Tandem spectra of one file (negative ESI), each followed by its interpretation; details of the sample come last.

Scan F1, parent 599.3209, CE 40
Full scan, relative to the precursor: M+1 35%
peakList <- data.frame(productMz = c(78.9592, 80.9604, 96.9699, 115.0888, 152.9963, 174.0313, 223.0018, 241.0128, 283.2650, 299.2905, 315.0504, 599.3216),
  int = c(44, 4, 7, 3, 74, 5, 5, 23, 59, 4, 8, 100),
  assignment = c("O3P-", NA, "H2O4P-", NA, "C3H6O5P-", NA, "C6H8O7P-", "C6H10O8P-", "C18H35O2-", NA, "C9H16O10P-", "C27H52O12P- (precursor)"))
Annotation: Fragments are those of a lysophosphatidylinositol. Mass fits LPI 18:0, C27H53O12P, as [M-H]-. Observed at 902 s.

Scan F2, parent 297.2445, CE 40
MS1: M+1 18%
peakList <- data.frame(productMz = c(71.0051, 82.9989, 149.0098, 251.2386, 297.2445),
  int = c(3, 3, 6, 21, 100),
  assignment = c(NA, NA, NA, "C17H31O- loss of CH2O2", "C18H33O3- (precursor)"))
Annotation: Ion formula C18H33O3-; adduct and structure open. Likely class: Fatty Acyls. (p = 1.00). Observed at 903 s.

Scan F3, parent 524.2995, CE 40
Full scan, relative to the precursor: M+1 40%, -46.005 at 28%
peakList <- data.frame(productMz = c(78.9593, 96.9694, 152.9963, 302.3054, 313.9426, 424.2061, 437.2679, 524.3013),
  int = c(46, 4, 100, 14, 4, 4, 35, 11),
  assignment = c("O3P-", "H2O4P-", "C3H6O5P-", NA, NA, NA, "C21H42O7P- loss of C3H5NO2", "C24H47NO9P- (precursor)"))
Annotation: Ion formula C24H47NO9P-; adduct and structure open. Likely class: Glycerophospholipids. (p = 1.00). Observed at 903 s.

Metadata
Sample origin: Mus musculus
Mass spectrometer: Thermo Q Exactive HF hybrid Orbitrap
Strain: FVB129 (wild-type control for FMR1)
Genotype: wild type
Material: anterior cingulate cortex
This injection: sample source: Anterior Cingulate Cortex; treatment: WT
Project: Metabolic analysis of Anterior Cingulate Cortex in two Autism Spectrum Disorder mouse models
